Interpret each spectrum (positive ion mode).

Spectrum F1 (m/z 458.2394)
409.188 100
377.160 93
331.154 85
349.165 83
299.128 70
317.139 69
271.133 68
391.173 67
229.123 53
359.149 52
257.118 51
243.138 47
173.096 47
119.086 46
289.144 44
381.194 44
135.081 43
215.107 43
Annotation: C22H36NO9+; most likely C22H32O9 as [M+NH4]+. No structure assigned. tR 562 s.
Fragment ions: 119.086 C9H11+ | 135.081 C9H11O+ | 173.096 C12H13O+ | 215.107 C14H15O2+ | 229.123 C15H17O2+ | 243.138 C16H19O2+ | 331.154 C19H23O5+ | 349.165 C19H25O6+ | 377.160 C20H25O7+ loss of C2H11NO2 | 409.188 C21H29O8+ loss of CH7NO

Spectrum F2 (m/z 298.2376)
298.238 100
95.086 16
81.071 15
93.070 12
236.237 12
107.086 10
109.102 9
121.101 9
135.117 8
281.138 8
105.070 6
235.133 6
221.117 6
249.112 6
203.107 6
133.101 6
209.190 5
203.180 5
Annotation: Ion formula C17H32NO3+; adduct and structure open. tR 439 s.
Fragment ions: 81.071 C6H9+ | 93.070 C7H9+ | 95.086 C7H11+ | 105.070 C8H9+ | 107.086 C8H11+ | 109.102 C8H13+ | 121.101 C9H13+ | 133.101 C10H13+ | 135.117 C10H15+ | 203.180 C15H23+ loss of C2H9NO3 | 209.190 C14H25O+ loss of C3H7NO2 | 236.237 C16H30N+ loss of CH2O3 | 298.238 C17H32NO3+ (precursor)

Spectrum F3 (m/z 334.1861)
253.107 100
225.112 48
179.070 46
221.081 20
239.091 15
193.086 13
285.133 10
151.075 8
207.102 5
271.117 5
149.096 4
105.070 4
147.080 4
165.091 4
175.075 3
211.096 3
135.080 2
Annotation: C15H28NO7+; most likely C15H24O7 as [M+NH4]+. No structure assigned. tR 430 s.
Fragment ions: 149.096 C10H13O+ | 151.075 C9H11O2+ | 179.070 C10H11O3+ | 207.102 C12H15O3+ | 221.081 C12H13O4+ | 225.112 C12H17O4+ | 239.091 C12H15O5+ loss of C3H13NO2 | 253.107 C13H17O5+ loss of C2H11NO2

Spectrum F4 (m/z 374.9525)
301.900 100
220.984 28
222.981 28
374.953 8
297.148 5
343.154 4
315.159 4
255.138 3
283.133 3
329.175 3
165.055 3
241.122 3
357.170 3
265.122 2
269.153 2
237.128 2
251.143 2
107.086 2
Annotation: Unknown. tR 537 s.

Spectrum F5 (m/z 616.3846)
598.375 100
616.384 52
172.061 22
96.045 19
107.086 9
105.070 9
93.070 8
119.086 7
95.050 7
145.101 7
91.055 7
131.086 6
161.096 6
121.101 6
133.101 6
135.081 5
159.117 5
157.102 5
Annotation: Ion formula C35H54NO8+; adduct and structure open. tR 475 s.
Fragment ions: 91.055 C7H7+ | 93.070 C7H9+ | 95.050 C6H7O+ | 96.045 C5H6NO+ | 105.070 C8H9+ | 107.086 C8H11+ | 119.086 C9H11+ | 121.101 C9H13+ | 131.086 C10H11+ | 133.101 C10H13+ | 135.081 C9H11O+ | 145.101 C11H13+ | 157.102 C12H13+ | 159.117 C12H15+ | 161.096 C11H13O+ | 172.061 C7H10NO4+ | 598.375 C35H52NO7+ loss of H2O | 616.384 C35H54NO8+ (precursor)

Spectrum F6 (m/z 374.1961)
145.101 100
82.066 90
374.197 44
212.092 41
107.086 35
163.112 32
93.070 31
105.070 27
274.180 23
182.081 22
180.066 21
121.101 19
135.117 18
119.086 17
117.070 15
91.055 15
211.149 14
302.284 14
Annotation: Ion formula C21H28NO5+; adduct and structure open. tR 588 s.
Fragment ions: 82.066 C5H8N+ | 91.055 C7H7+ | 93.070 C7H9+ | 105.070 C8H9+ | 107.086 C8H11+ | 117.070 C9H9+ | 119.086 C9H11+ | 121.101 C9H13+ | 135.117 C10H15+ | 145.101 C11H13+ | 163.112 C11H15O+ | 180.066 C9H10NO3+ | 182.081 C9H12NO3+ | 211.149 C16H19+ | 212.092 C10H14NO4+ | 274.180 C17H24NO2+ | 374.197 C21H28NO5+ (precursor)

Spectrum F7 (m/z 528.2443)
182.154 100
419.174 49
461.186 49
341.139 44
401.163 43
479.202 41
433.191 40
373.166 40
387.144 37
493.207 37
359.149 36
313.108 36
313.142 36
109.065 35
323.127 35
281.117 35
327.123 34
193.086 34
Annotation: Ion formula C25H38NO11+; adduct and structure open. Another ion of the same compound would help confirm this. tR 456 s.
Fragment ions: 109.065 C7H9O+ | 182.154 C11H20NO+ | 193.086 C11H13O3+ | 281.117 C18H17O3+

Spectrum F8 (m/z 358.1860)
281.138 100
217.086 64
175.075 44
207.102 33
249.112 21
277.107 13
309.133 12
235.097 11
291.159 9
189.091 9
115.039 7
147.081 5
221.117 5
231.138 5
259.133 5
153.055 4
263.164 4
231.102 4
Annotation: C17H28NO7+; most likely C17H24O7 as [M+NH4]+. No structure assigned. tR 564 s.
Fragment ions: 115.039 C5H7O3+ | 147.081 C10H11O+ | 153.055 C8H9O3+ | 175.075 C11H11O2+ | 189.091 C12H13O2+ | 207.102 C12H15O3+ | 221.117 C13H17O3+ | 231.138 C15H19O2+ | 249.112 C14H17O4+ | 259.133 C16H19O3+ loss of CH9NO4 | 263.164 C16H23O3+ loss of CH5NO4 | 277.107 C15H17O5+ loss of C2H11NO2 | 281.138 C15H21O5+ loss of C2H7NO2

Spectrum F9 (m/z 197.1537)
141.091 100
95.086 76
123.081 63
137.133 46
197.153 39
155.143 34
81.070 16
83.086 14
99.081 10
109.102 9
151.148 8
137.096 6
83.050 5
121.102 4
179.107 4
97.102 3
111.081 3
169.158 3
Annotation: Ion formula C12H21O2+; adduct and structure open. tR 573 s.
Fragment ions: 81.070 C6H9+ | 83.050 C5H7O+ | 83.086 C6H11+ | 95.086 C7H11+ | 99.081 C6H11O+ loss of C6H10O | 109.102 C8H13+ loss of C4H8O2 | 121.102 C9H13+ loss of C3H8O2 | 123.081 C8H11O+ loss of C4H10O | 137.096 C9H13O+ loss of C3H8O | 137.133 C10H17+ loss of C2H4O2 | 141.091 C8H13O2+ loss of C4H8 | 151.148 C11H19+ loss of CH2O2 | 155.143 C10H19O+ loss of C2H2O | 197.153 C12H21O2+ (precursor)

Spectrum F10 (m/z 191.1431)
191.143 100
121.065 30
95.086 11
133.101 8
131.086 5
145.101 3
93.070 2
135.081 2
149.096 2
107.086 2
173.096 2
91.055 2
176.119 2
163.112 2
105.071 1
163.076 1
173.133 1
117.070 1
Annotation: Ion formula C13H19O+; adduct and structure open. tR 545 s.
Fragment ions: 91.055 C7H7+ | 93.070 C7H9+ loss of C6H10O | 95.086 C7H11+ loss of C6H8O | 105.071 C8H9+ loss of C5H10O | 107.086 C8H11+ loss of C5H8O | 117.070 C9H9+ loss of C4H10O | 121.065 C8H9O+ loss of C5H10 | 131.086 C10H11+ loss of C3H8O | 133.101 C10H13+ loss of C3H6O | 135.081 C9H11O+ loss of C4H8 | 145.101 C11H13+ loss of C2H6O | 149.096 C10H13O+ loss of C3H6 | 163.112 C11H15O+ loss of C2H4 | 173.133 C13H17+ loss of H2O | 191.143 C13H19O+ (precursor)

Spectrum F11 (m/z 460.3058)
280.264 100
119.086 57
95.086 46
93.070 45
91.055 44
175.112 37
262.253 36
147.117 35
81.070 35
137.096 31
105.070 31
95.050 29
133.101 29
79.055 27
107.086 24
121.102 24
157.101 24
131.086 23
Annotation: Ion formula C27H42NO5+; adduct and structure open. tR 548 s.
Fragment ions: 79.055 C6H7+ | 81.070 C6H9+ | 91.055 C7H7+ | 93.070 C7H9+ | 95.050 C6H7O+ | 95.086 C7H11+ | 105.070 C8H9+ | 107.086 C8H11+ | 119.086 C9H11+ | 121.102 C9H13+ | 131.086 C10H11+ | 133.101 C10H13+ | 137.096 C9H13O+ | 147.117 C11H15+ | 157.101 C12H13+ | 175.112 C12H15O+ | 262.253 C18H32N+ | 280.264 C18H34NO+

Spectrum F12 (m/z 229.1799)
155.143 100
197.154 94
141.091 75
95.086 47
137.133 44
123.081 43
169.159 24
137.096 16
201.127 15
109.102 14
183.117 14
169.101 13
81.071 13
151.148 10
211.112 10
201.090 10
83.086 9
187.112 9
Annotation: C13H25O3+; most likely C13H24O3 as [M+H]+. No structure assigned. tR 574 s.
Fragment ions: 81.071 C6H9+ | 83.086 C6H11+ | 95.086 C7H11+ | 109.102 C8H13+ | 123.081 C8H11O+ | 137.133 C10H17+ loss of C3H8O3 | 141.091 C8H13O2+ loss of C5H12O | 151.148 C11H19+ loss of C2H6O3 | 155.143 C10H19O+ loss of C3H6O2 | 169.159 C11H21O+ loss of C2H4O2 | 197.154 C12H21O2+ loss of CH4O

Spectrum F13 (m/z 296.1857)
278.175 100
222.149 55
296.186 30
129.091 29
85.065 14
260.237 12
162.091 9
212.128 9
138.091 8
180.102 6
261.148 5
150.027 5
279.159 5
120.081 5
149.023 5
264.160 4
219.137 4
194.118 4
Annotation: Ion formula C16H26NO4+; adduct and structure open. tR 551 s.
Fragment ions: 85.065 C5H9O+ | 120.081 C8H10N+ | 129.091 C7H13O2+ | 138.091 C8H12NO+ | 149.023 C8H5O3+ | 180.102 C10H14NO2+ | 212.128 C11H18NO3+ loss of C5H8O | 222.149 C13H20NO2+ loss of C3H6O2 | 261.148 C16H21O3+ loss of H2O + NH3 | 264.160 C15H22NO3+ loss of CH4O | 278.175 C16H24NO3+ loss of H2O | 296.186 C16H26NO4+ (precursor)

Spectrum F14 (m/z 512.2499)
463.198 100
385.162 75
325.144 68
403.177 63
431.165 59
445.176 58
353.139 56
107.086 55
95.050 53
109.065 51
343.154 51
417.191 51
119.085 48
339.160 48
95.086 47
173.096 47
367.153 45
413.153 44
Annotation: Ion formula C25H38NO10+; adduct and structure open. tR 546 s.
Fragment ions: 95.050 C6H7O+ | 95.086 C7H11+ | 107.086 C8H11+ | 109.065 C7H9O+ | 119.085 C9H11+ | 173.096 C12H13O+ | 403.177 C22H27O7+ | 463.198 C24H31O9+ loss of CH7NO

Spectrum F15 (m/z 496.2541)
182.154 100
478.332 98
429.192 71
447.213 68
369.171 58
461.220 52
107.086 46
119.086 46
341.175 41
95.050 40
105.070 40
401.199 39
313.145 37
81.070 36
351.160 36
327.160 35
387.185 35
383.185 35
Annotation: Ion formula C25H38NO9+; adduct and structure open. tR 525 s.
Fragment ions: 81.070 C6H9+ | 95.050 C6H7O+ | 105.070 C8H9+ | 107.086 C8H11+ | 119.086 C9H11+ | 182.154 C11H20NO+ | 351.160 C22H23O4+ | 369.171 C22H25O5+ | 429.192 C24H29O7+ loss of CH9NO2 | 461.220 C25H33O8+ loss of H2O + NH3

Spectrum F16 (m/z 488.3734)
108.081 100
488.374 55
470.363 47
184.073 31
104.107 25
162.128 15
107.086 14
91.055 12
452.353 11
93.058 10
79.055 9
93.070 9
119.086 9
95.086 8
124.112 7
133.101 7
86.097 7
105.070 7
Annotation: Level 4: C30H50NO4+. tR 530 s.
Fragment ions: 79.055 C6H7+ | 86.097 C5H12N+ | 91.055 C7H7+ | 93.070 C7H9+ | 95.086 C7H11+ | 104.107 C5H14NO+ | 105.070 C8H9+ | 107.086 C8H11+ | 108.081 C7H10N+ | 119.086 C9H11+ | 124.112 C8H14N+ | 133.101 C10H13+ | 162.128 C11H16N+ | 184.073 C9H12O4+• | 452.353 C30H46NO2+ loss of 2 H2O | 470.363 C30H48NO3+ loss of H2O | 488.374 C30H50NO4+ (precursor)

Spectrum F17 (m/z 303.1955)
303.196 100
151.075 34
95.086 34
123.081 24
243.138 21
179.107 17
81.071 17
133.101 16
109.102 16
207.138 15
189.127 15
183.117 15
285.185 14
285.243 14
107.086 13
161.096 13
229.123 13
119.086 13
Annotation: Ion formula C19H27O3+; adduct and structure open. tR 576 s.
Fragment ions: 81.071 C6H9+ | 95.086 C7H11+ | 107.086 C8H11+ | 109.102 C8H13+ | 119.086 C9H11+ | 123.081 C8H11O+ | 133.101 C10H13+ | 151.075 C9H11O2+ | 161.096 C11H13O+ | 179.107 C11H15O2+ | 183.117 C14H15+ | 189.127 C13H17O+ | 229.123 C15H17O2+ loss of C4H10O | 243.138 C16H19O2+ loss of C3H8O | 285.185 C19H25O2+ loss of H2O | 303.196 C19H27O3+ (precursor)

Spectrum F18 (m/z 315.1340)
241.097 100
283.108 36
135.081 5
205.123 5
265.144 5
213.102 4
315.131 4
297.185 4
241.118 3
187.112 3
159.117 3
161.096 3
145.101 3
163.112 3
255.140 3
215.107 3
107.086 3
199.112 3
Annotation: C17H19N2O4+; most likely C17H18N2O4 as [M+H]+. No structure assigned. tR 549 s.
Fragment ions: 135.081 C9H11O+ | 205.123 C13H17O2+ | 213.102 C13H13N2O+ | 241.097 C14H13N2O2+ loss of C3H6O2 | 283.108 C16H15N2O3+ loss of CH4O

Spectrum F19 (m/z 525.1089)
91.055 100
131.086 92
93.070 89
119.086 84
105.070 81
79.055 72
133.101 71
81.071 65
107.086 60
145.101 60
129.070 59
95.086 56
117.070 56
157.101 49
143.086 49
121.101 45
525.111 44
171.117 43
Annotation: Formula only (level 4): C19H24O17, [M+H]+. tR 578 s.
Fragment ions: 79.055 C6H7+ | 81.071 C6H9+ | 91.055 C7H7+ | 93.070 C7H9+ | 95.086 C7H11+ | 105.070 C8H9+ | 107.086 C8H11+ | 117.070 C9H9+ | 119.086 C9H11+ | 121.101 C9H13+ | 129.070 C10H9+ | 131.086 C10H11+ | 133.101 C10H13+ | 143.086 C11H11+ | 145.101 C11H13+ | 157.101 C12H13+ | 171.117 C13H15+ | 525.111 C19H25O17+ (precursor)

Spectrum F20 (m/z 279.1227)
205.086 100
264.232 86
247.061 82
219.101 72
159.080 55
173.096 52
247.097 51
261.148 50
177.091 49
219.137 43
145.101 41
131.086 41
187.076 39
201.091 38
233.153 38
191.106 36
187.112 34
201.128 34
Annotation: Ion formula C15H19O5+; adduct and structure open. tR 470 s.
Fragment ions: 131.086 C10H11+ | 145.101 C11H13+ | 159.080 C11H11O+ | 173.096 C12H13O+ | 177.091 C11H13O2+ | 187.076 C12H11O2+ loss of C3H8O3 | 187.112 C13H15O+ loss of C2H4O4 | 191.106 C12H15O2+ loss of C3H4O3 | 201.091 C13H13O2+ loss of C2H6O3 | 201.128 C14H17O+ loss of CH2O4 | 205.086 C12H13O3+ loss of C3H6O2 | 247.097 C14H15O4+ loss of CH4O

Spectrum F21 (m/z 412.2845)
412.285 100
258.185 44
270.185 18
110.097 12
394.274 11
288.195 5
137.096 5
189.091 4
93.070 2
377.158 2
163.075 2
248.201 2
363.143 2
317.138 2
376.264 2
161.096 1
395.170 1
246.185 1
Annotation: Ion formula C26H38NO3+; adduct and structure open. tR 401 s.
Fragment ions: 93.070 C7H9+ | 110.097 C7H12N+ | 137.096 C9H13O+ | 163.075 C10H11O2+ | 189.091 C12H13O2+ | 258.185 C17H24NO+ | 412.285 C26H38NO3+ (precursor)

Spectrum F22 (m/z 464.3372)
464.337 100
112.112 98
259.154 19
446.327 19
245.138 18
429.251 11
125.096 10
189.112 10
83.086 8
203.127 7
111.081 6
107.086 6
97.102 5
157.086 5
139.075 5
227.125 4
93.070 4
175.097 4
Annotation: Tentative composition C27H46NO5+. tR 587 s.
Fragment ions: 83.086 C6H11+ | 93.070 C7H9+ | 97.102 C7H13+ | 107.086 C8H11+ | 111.081 C7H11O+ | 112.112 C7H14N+ | 125.096 C8H13O+ | 139.075 C8H11O2+ | 157.086 C8H13O3+ | 175.097 C8H15O4+ | 189.112 C9H17O4+ | 259.154 C13H23O5+ | 464.337 C27H46NO5+ (precursor)

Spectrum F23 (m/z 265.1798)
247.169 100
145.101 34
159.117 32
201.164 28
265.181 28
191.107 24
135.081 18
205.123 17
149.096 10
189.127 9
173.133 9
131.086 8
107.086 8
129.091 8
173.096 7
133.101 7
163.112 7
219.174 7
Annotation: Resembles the [M+H]+ spectrum of parthenolide (C=C1C(=O)OC2C1CCC(C)=CCCC1(C)OC21, m/z 249.1485); the precursor differs by +CH4. That gives C16H24O3 ([M+H]+). Treat the relationship as a lead only. tR 568 s.
Fragment ions: 107.086 C8H11+ | 131.086 C10H11+ | 133.101 C10H13+ | 145.101 C11H13+ | 149.096 C10H13O+ | 159.117 C12H15+ | 163.112 C11H15O+ | 173.133 C13H17+ loss of C3H8O3 | 189.127 C13H17O+ loss of C3H8O2 | 191.107 C12H15O2+ loss of C4H10O | 201.164 C15H21+ loss of CH2O2 + H2O | 205.123 C13H17O2+ loss of C3H8O | 219.174 C15H23O+ loss of CH2O2 | 247.169 C16H23O2+ loss of H2O | 265.181 C16H25O3+ (precursor)

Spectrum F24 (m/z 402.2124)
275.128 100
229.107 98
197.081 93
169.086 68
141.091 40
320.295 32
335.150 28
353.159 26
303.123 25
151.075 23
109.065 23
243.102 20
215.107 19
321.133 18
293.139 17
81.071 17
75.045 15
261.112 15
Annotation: C19H32NO8+; most likely C19H28O8 as [M+NH4]+. No structure assigned. tR 551 s.
Fragment ions: 75.045 C3H7O2+ | 81.071 C6H9+ | 109.065 C7H9O+ | 141.091 C8H13O2+ | 151.075 C9H11O2+ | 169.086 C9H13O3+ | 197.081 C10H13O4+ | 215.107 C14H15O2+ | 275.128 C16H19O4+ | 293.139 C16H21O5+ | 303.123 C17H19O5+ loss of C2H13NO3 | 335.150 C18H23O6+ loss of CH9NO2

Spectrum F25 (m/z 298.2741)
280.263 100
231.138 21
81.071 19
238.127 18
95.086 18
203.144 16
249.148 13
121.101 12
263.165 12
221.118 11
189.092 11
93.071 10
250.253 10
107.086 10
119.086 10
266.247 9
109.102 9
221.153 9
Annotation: Ion formula C18H36NO2+; adduct and structure open. tR 581 s.
Fragment ions: 81.071 C6H9+ | 93.071 C7H9+ | 95.086 C7H11+ | 107.086 C8H11+ | 109.102 C8H13+ | 119.086 C9H11+ | 121.101 C9H13+ | 250.253 C17H32N+ loss of CH4O2 | 280.263 C18H34NO+ loss of H2O

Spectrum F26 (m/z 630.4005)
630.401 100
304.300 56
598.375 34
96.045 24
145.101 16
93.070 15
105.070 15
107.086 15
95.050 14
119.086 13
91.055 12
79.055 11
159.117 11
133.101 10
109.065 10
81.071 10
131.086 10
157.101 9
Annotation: Ion formula C36H56NO8+; adduct and structure open. tR 588 s.
Fragment ions: 79.055 C6H7+ | 81.071 C6H9+ | 91.055 C7H7+ | 93.070 C7H9+ | 95.050 C6H7O+ | 96.045 C5H6NO+ | 105.070 C8H9+ | 107.086 C8H11+ | 109.065 C7H9O+ | 119.086 C9H11+ | 131.086 C10H11+ | 133.101 C10H13+ | 145.101 C11H13+ | 157.101 C12H13+ | 159.117 C12H15+ | 304.300 C21H38N+ | 598.375 C35H52NO7+ loss of CH4O | 630.401 C36H56NO8+ (precursor)

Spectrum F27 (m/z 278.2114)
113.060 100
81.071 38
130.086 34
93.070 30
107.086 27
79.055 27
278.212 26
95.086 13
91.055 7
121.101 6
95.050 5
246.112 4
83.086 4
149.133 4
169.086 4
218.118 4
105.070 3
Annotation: Ion formula C17H28NO2+; adduct and structure open. tR 504 s.
Fragment ions: 79.055 C6H7+ | 81.071 C6H9+ | 91.055 C7H7+ | 93.070 C7H9+ | 95.050 C6H7O+ | 95.086 C7H11+ | 107.086 C8H11+ | 113.060 C6H9O2+ | 121.101 C9H13+ | 130.086 C6H12NO2+ | 278.212 C17H28NO2+ (precursor)

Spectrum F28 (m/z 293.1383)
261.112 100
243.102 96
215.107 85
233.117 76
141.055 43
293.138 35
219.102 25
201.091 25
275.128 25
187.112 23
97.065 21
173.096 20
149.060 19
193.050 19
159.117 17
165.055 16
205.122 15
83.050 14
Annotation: Ion formula C16H21O5+; adduct and structure open. tR 492 s.
Fragment ions: 83.050 C5H7O+ | 97.065 C6H9O+ | 141.055 C7H9O3+ | 149.060 C9H9O2+ | 159.117 C12H15+ | 165.055 C9H9O3+ | 173.096 C12H13O+ | 187.112 C13H15O+ | 193.050 C10H9O4+ | 201.091 C13H13O2+ loss of C3H8O3 | 205.122 C13H17O2+ loss of C3H4O3 | 215.107 C14H15O2+ loss of C2H6O3 | 219.102 C13H15O3+ loss of C3H6O2 | 233.117 C14H17O3+ loss of C2H4O2 | 243.102 C15H15O3+ loss of CH6O2 | 261.112 C15H17O4+ loss of CH4O | 275.128 C16H19O4+ loss of H2O | 293.138 C16H21O5+ (precursor)

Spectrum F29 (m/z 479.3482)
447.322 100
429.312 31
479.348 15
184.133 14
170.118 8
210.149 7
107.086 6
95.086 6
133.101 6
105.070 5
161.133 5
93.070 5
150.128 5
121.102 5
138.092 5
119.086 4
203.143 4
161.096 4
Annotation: C27H47N2O5+; most likely C27H46N2O5 as [M+H]+. No structure assigned. tR 410 s.
Fragment ions: 93.070 C7H9+ | 95.086 C7H11+ | 105.070 C8H9+ | 107.086 C8H11+ | 119.086 C9H11+ | 121.102 C9H13+ | 133.101 C10H13+ | 138.092 C8H12NO+ | 150.128 C10H16N+ | 161.133 C12H17+ | 170.118 C9H16NO2+ | 184.133 C10H18NO2+ | 203.143 C14H19O+ | 210.149 C12H20NO2+ | 429.312 C26H41N2O3+ loss of CH6O2 | 447.322 C26H43N2O4+ loss of CH4O | 479.348 C27H47N2O5+ (precursor)

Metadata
Source given for the study: environmental samples
Acquired on: Q Exactive
Preparation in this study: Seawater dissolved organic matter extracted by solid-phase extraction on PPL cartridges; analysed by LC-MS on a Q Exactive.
Material: seawater dissolved organic matter
Extract: solid-phase extraction, PPL cartridge
Setting: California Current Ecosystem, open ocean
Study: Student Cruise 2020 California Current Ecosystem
